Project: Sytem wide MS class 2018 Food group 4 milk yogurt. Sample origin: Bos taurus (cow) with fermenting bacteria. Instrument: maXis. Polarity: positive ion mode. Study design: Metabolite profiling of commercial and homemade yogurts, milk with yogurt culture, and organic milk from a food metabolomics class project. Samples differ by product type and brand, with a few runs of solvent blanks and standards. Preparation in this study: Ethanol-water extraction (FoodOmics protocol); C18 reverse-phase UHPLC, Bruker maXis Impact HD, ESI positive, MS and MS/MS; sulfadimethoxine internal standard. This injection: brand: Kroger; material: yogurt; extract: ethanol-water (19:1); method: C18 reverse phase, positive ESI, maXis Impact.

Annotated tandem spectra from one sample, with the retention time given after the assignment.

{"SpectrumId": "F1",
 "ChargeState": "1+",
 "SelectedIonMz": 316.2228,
 "peaks": [[86.0971,1000,"C5H12N+"],[87.1000,64],[132.1019,76,"C6H14NO2+"],[157.1338,897,"C8H17N2O+"],[158.1366,67],[185.1287,34],[245.1854,110,"C12H25N2O3+ loss of C3H5NO"]]}
Call: Likely formula C15H29N3O4 ([M+H]+, ion C15H30N3O4+). (p = 0.99). Observed at 3.5 min.
Structure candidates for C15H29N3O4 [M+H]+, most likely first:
0.08 Ala-Ile-Ile, CCC(C)C(NC(=O)C(NC(=O)C(C)N)C(C)CC)C(=O)O
0.06 Ala-Ile-Leu, CCC(C)C(NC(=O)C(C)N)C(=O)NC(CC(C)C)C(=O)O
0.05 Ala-Leu-Ile, CCC(C)C(NC(=O)C(CC(C)C)NC(=O)C(C)N)C(=O)O
0.03 Ala-Leu-Leu, CC(C)CC(NC(=O)C(CC(C)C)NC(=O)C(C)N)C(=O)O
0.78 not listed

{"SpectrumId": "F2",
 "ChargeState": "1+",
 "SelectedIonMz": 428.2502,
 "peaks": [[70.0666,55],[86.0983,46],[130.0495,137,"C5H8NO3+"],[147.0762,520,"C5H11N2O3+"],[148.0802,32],[157.1358,133],[185.1290,40],[227.1022,104,"C10H15N2O4+"],[244.1300,1000,"C10H18N3O4+"],[245.1295,114]]}
Call: Likely formula C19H33N5O6 ([M+H]+, ion C19H34N5O6+). Likely class: Polypeptides. (p = 0.98). Observed at 1.0 min.
Structure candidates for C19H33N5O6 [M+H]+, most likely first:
0.10 CCC(C)C(NC(=O)C(C)N)C(=O)N1CCCC1C(=O)NC(CCC(N)=O)C(=O)O (in silico)
0.07 CC(C)CC(NC(=O)C(C)N)C(=O)N1CCCC1C(=O)NC(CCC(N)=O)C(=O)O (in silico)
0.83 not listed

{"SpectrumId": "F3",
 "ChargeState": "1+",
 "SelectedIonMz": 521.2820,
 "peaks": [[164.1074,220,"C10H14NO+"],[194.1176,209,"C11H16NO2+"],[196.1337,60,"C11H18NO2+"],[199.1803,80,"C11H23N2O+"],[212.1277,450,"C11H18NO3+"],[230.1383,1000,"C11H20NO4+"],[231.1411,106],[248.1487,261,"C11H22NO5+"],[277.1913,402,"C16H25N2O2+"],[278.1927,68],[279.2047,73],[289.1897,78],[305.1859,160],[307.2025,262,"C17H27N2O3+"],[317.1857,65],[324.1541,116],[325.2116,209,"C17H29N2O4+"],[335.1963,85],[354.1663,73],[437.2392,223],[449.2393,90],[467.2517,182,"C22H35N4O7+ loss of 3 H2O"]]}
Call: Likely formula C22H40N4O10 ([M+H]+, ion C22H41N4O10+). Likely class: Carboxylic acids and derivatives. (p = 0.92). Observed at 0.9 min.

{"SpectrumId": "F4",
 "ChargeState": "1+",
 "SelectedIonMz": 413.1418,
 "peaks": [[119.0361,89,"C5H3N4+"],[136.0621,1000,"C5H6N5+ protonated adenine"],[137.0609,66],[162.0407,632],[163.0464,41],[224.0542,39],[268.0503,60],[281.0999,322,"C10H13N6O4+ (*n1cnc2c(NC(=O)NC(C(=O)O)C(C)O)ncnc21)"]]}
Call: [M+H]+, C15H20N6O8, CC(O)C(NC(=O)Nc1ncnc2c1ncn2C1OC(CO)C(O)C1O)C(=O)O, N6-Threonylcarbamoyladenosine [level 2]. Observed at 2.2 min.

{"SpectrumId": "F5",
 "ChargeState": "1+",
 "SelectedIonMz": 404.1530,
 "peaks": [[213.1244,24],[242.0990,122,"C9H17NNaO5+"],[287.1095,196,"C11H20NaO7+"],[288.1154,19],[332.1315,13,"C12H23NNaO8+ loss of C3H4O2"],[333.1124,46],[404.1527,1000,"precursor"]]}
Call: Likely formula C15H27NO10 ([M+Na]+, ion C15H27NNaO10+). (p = 0.92). Observed at 0.5 min.
Structure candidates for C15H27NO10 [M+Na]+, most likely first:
0.19 CC(C)(COC1OC(CO)C(O)C(O)C1O)C(O)C(=O)NCCC(=O)O
0.81 not listed

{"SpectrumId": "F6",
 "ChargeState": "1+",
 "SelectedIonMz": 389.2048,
 "peaks": [[84.0457,267],[84.0812,131,"C5H10N+"],[86.0974,271,"C5H12N+"],[102.0552,183,"C4H8NO2+"],[129.1016,131,"C6H13N2O+"],[130.0500,1000,"C5H8NO3+"],[130.0855,71,"C6H12NO2+"],[147.0768,835,"C5H11N2O3+"],[147.1120,68,"C6H15N2O2+"],[148.0788,78],[152.1074,67,"C9H14NO+"],[170.1185,125,"C9H16NO2+"],[181.1336,187,"C10H17N2O+"],[197.1283,282,"C10H17N2O2+"],[210.1159,56],[215.1395,555,"C10H19N2O3+"],[216.1417,54],[225.1220,56],[243.1333,74,"C11H19N2O4+"],[244.1663,151,"C11H22N3O3+"],[245.1672,69],[260.1608,119,"C11H22N3O4+"]]}
Call: Likely formula C16H28N4O7 ([M+H]+, ion C16H29N4O7+). Likely class: Polypeptides. (p = 0.97). Observed at 0.4 min.
Structure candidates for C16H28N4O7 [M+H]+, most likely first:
0.15 Glu-Leu-Gln, CC(C)CC(NC(=O)C(N)CCC(=O)O)C(=O)NC(CCC(N)=O)C(=O)O
0.85 not listed

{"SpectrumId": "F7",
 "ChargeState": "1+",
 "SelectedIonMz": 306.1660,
 "peaks": [[60.0470,22],[86.0970,330,"C5H12N+"],[87.0561,22],[116.0706,98,"C5H10NO2+"],[122.0713,173,"C6H8N3+"],[123.0740,20],[128.1069,111,"C7H14NO+"],[144.0477,76],[155.1172,26],[161.0933,34],[164.0811,93,"C8H10N3O+"],[173.1282,1000,"C8H17N2O2+"],[174.1309,63],[219.1330,35]]}
Call: Likely formula C12H23N3O6 ([M+H]+, ion C12H24N3O6+). (p = 0.99). Observed at 0.4 min.
Structure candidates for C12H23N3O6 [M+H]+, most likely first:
0.17 Ser-Leu-Ser, CC(C)CC(NC(=O)C(N)CO)C(=O)NC(CO)C(=O)O
0.03 Leu-Ser-Ser, CC(C)CC(N)C(=O)NC(CO)C(=O)NC(CO)C(=O)O
0.80 not listed

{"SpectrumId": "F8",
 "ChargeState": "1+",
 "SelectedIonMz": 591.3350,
 "peaks": [[72.0819,97],[116.0707,113,"C5H10NO2+"],[145.0964,123,"C6H13N2O2+"],[161.0920,216,"C6H13N2O3+"],[171.0765,387,"C7H11N2O3+"],[171.1118,129],[173.0919,266,"C7H13N2O3+"],[189.0868,523,"C7H13N2O4+"],[233.1500,332],[242.1495,113,"C11H20N3O3+"],[243.1334,93,"C11H19N2O4+"],[270.1446,1000,"C12H20N3O4+"],[271.1473,156],[272.1594,137],[286.1754,294,"C13H24N3O4+"],[288.1548,529,"C12H22N3O5+"],[304.1877,97,"C13H26N3O5+"],[359.1922,293],[385.2455,96,"C18H33N4O5+"],[442.2310,120,"C19H32N5O7+"],[460.2416,105],[573.3244,139,"C25H45N6O9+ loss of H2O"]]}
Call: Likely formula C25H46N6O10 ([M+H]+, ion C25H47N6O10+). (p = 0.98). Observed at 3.3 min.

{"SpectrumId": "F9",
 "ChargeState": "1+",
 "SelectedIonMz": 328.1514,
 "peaks": [[86.0991,78],[104.1070,167,"C5H14NO+"],[120.0796,33],[124.9998,231,"C2H6O4P+"],[132.0802,30],[145.0865,97,"C7H13O3+"],[166.0625,34],[184.0739,1000,"C5H15NO4P+"],[185.0757,52],[196.0830,23],[244.0941,22],[310.1363,34],[328.1542,31,"precursor"]]}
Call: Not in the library, but it fragments like LPC 10:0 offset by -84.0939 = -C6H12. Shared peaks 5, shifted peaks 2. Likely C12H26NO7P, observed as [M+H]+. Treat the relationship as a lead only. Observed at 0.6 min.

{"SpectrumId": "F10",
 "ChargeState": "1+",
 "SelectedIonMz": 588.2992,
 "peaks": [[157.0619,54],[174.0882,53,"C6H12N3O3+"],[185.0559,64,"C7H9N2O4+"],[187.1074,650,"C8H15N2O3+"],[188.1096,69],[198.0866,60,"C8H12N3O3+"],[202.0822,636,"C7H12N3O4+"],[203.0830,55],[257.1245,90,"C10H17N4O4+"],[259.1017,96,"C8H19O9+"],[268.0935,155],[275.1332,128,"C8H17N7O4+•"],[285.1194,1000],[286.1237,137],[303.1308,792,"C11H19N4O6+"],[304.1334,123],[356.1897,72,"C10H26N7O7+"],[366.1778,47,"C16H24N5O5+"],[374.2029,74],[384.1876,358],[385.1871,58,"C19H29O8+"],[402.1996,99]]}
Call: Likely formula C24H41N7O10 ([M+H]+, ion C24H42N7O10+). (p = 0.96). Observed at 0.8 min.

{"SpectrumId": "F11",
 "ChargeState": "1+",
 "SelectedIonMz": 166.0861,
 "peaks": [[79.0556,32],[91.0548,77,"C7H7+ benzyl/tropylium"],[93.0697,59,"C7H9+ (*Cc1ccccc1)"],[103.0544,784,"C8H7+ loss of CH5NO2"],[104.0583,64],[105.0453,30],[118.0643,23,"C8H8N+ loss of CH4O2"],[119.0728,35],[120.0807,1000,"C8H10N+ phenylalanine immonium"],[121.0834,102]]}
Call: Level 2: Phenylalanine | C9H11NO2 | [M+H]+ | NC(Cc1ccccc1)C(=O)O. (Organic acids and derivatives / Carboxylic acids and derivatives). Observed at 0.5 min.

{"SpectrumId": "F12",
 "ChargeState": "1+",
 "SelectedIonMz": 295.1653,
 "peaks": [[91.0545,147,"C7H7+"],[107.0443,29],[119.0498,179,"C8H7O+"],[136.0758,1000,"C8H10NO+"],[137.0791,77]]}
Call: H-Tyr-Leu-OH, CC(C)CC(NC(=O)C(N)Cc1ccc(O)cc1)C(=O)O or a close isomer (C15H22N2O4, [M+H]+). Likely class: Carboxylic acids and derivatives. (p = 0.95). Observed at 2.0 min.
Structure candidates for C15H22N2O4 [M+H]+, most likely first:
0.41 H-Tyr-Leu-OH, CC(C)CC(NC(=O)C(N)Cc1ccc(O)cc1)C(=O)O
0.09 H-Tyr-Ile-OH, CCC(C)C(NC(=O)C(N)Cc1ccc(O)cc1)C(=O)O
0.50 not listed

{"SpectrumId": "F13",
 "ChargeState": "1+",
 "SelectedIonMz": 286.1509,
 "peaks": [[70.0670,556],[98.0592,292,"C5H8NO+"],[104.0668,445],[112.0503,137,"C4H6N3O+"],[112.0870,693,"C5H10N3+"],[115.0863,155,"C5H11N2O+"],[136.0745,281,"C6H8N4+•"],[139.0500,119,"C6H7N2O2+"],[140.0811,166,"C6H10N3O+"],[153.1012,124,"C6H11N5+•"],[154.0858,556,"C8H12NO2+"],[157.1076,479,"C6H13N4O+"],[181.0972,743,"C9H13N2O2+"],[182.0996,127],[199.1083,724,"C9H15N2O3+ loss of C2H5N3O"],[206.0958,105],[209.0928,266,"C10H13N2O3+ loss of CH7N3O"],[227.1020,165,"C10H15N2O4+ loss of CH5N3"],[241.1302,495,"C10H17N4O3+ loss of CH3NO"],[258.1563,1000,"C10H20N5O3+ loss of CO"],[259.1583,142],[286.1512,131,"precursor"]]}
Call: Ion formula C11H20N5O4+; adduct and structure open. Likely class: Carboxylic acids and derivatives. (p = 0.97). Observed at 0.5 min.
Structure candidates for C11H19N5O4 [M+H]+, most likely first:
0.26 cyclo(L-arginyl-glutamyl), N=C(N)NCCCC1NC(=O)C(CCC(=O)O)NC1=O
0.74 not listed

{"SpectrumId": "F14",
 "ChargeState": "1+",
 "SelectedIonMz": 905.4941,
 "peaks": [[101.0713,99,"C4H9N2O+"],[173.1284,160,"C8H17N2O2+"],[201.1233,157,"C9H17N2O3+"],[228.1338,193,"C10H18N3O3+"],[311.1713,130],[329.1821,1000],[330.1850,156],[428.2502,409],[429.2528,116],[478.2503,100],[511.2868,121],[529.2981,303],[530.3011,93],[598.3187,156],[681.3572,106],[699.3665,209],[717.3776,97],[752.3924,135,"C32H58N5O15+"],[770.4028,265,"C33H56N9O12+"],[771.4078,102],[788.4154,195],[905.4945,391,"precursor"]]}
Call: Likely formula C38H68N10O15 ([M+H]+, ion C38H69N10O15+). (p = 0.94). Observed at 3.4 min.
Structure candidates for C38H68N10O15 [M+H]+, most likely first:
0.10 CC(NC(=O)C(NC(=O)C(CO)NC(=O)C(NC(=O)C(NC(=O)C(CCC(N)=O)NC(=O)C(NC(=O)C(N)C(C)O)C(C)C)C(C)C)C(C)O)C(C)O)C(=O)NC(C(=O)O)C(C)C
0.04 CC(C)CC(NC(=O)C(N)CO)C(=O)NC(CCC(N)=O)C(=O)NC(C(=O)NC(C(=O)NC(CO)C(=O)NC(C(=O)NC(C)C(=O)NC(C(=O)O)C(C)C)C(C)O)C(C)O)C(C)C (in silico)
0.86 not listed

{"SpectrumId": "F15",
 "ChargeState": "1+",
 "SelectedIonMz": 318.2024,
 "peaks": [[72.0823,103],[86.0980,26],[87.0545,33],[102.0911,22],[114.0918,142,"C6H12NO+"],[132.1018,27],[159.1124,1000,"C7H15N2O2+"],[160.1169,48],[187.1053,23]]}
Call: Likely formula C14H27N3O5 ([M+H]+, ion C14H28N3O5+). Likely class: Carboxylic acids and derivatives. (p = 0.99). Observed at 2.5 min.
Structure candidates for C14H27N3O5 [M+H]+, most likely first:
0.15 Ser-Val-Leu, CC(C)CC(NC(=O)C(NC(=O)C(N)CO)C(C)C)C(=O)O
0.12 Ser-Val-Ile, CCC(C)C(NC(=O)C(NC(=O)C(N)CO)C(C)C)C(=O)O
0.73 not listed

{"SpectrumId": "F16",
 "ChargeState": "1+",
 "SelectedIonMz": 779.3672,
 "peaks": [[86.0983,86],[132.1018,981,"C6H14NO2+"],[133.1045,67],[167.0811,50,"C8H11N2O2+"],[195.0753,94],[197.1290,61,"C10H17N2O2+"],[213.0875,254],[214.0895,59],[231.0982,489],[232.1008,72],[241.0816,585,"C10H13N2O5+"],[242.0856,79],[243.1337,243,"C11H19N2O4+"],[259.0932,646],[260.0956,67],[261.1452,127],[326.1700,72],[354.1655,139,"C16H24N3O6+"],[372.1764,546],[373.1804,148],[390.1877,1000,"C16H28N3O8+"],[391.1905,182]]}
Call: Ion formula C32H55N6O16+; adduct and structure open. Another ion of the same compound would help confirm this. (p = 0.94). Observed at 1.1 min.

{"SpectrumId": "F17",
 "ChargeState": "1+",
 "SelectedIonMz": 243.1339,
 "peaks": [[84.0462,126],[86.0959,155,"C5H12N+"],[122.0596,59,"C7H8NO+"],[132.1018,44,"C6H14NO2+"],[136.0737,33],[144.0450,538,"C9H6NO+ loss of C2H13NO3"],[145.0469,145],[146.0579,58],[162.0549,1000,"C9H8NO2+ loss of C2H11NO2"],[163.0587,115],[164.0693,104]]}
Call: Ion formula C11H19N2O4+; adduct and structure open. Another ion of the same compound would help confirm this. (p = 0.98). Observed at 0.6 min.

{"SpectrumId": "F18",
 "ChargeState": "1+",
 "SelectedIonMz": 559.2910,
 "peaks": [[86.0970,353,"C5H12N+"],[102.0549,129,"C4H8NO2+"],[104.0537,299,"C4H10NS+"],[132.1033,140],[181.0957,155,"C7H11N5O+•"],[183.1487,677,"C10H19N2O+"],[188.0650,122],[197.1277,135,"C10H17N2O2+"],[200.1039,538,"C8H14N3O3+"],[201.0880,726],[211.1447,306,"C11H19N2O2+"],[218.1127,664],[229.0987,503,"C8H15N5OS+•"],[242.1470,189,"C6H20N5O5+"],[243.1347,146],[324.1726,213],[339.2028,369,"C16H27N4O4+"],[342.1851,1000,"C16H28N3O3S+"],[343.1882,192],[428.2496,398],[470.2433,289,"C21H36N5O5S+ loss of C3H7NO2"],[559.2909,623,"precursor"]]}
Call: Likely formula C24H42N6O7S ([M+H]+, ion C24H43N6O7S+). (p = 0.95). Observed at 3.3 min.
Structure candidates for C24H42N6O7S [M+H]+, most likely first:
0.29 CCC(C)C(NC(=O)C1CCCN1C(=O)C(N)CCSC)C(=O)NC(CCC(N)=O)C(=O)NC(C)C(=O)O
0.05 CSCCC(N)C(=O)N1CCCC1C(=O)NC(CC(C)C)C(=O)NC(CCC(N)=O)C(=O)NC(C)C(=O)O (in silico)
0.66 not listed
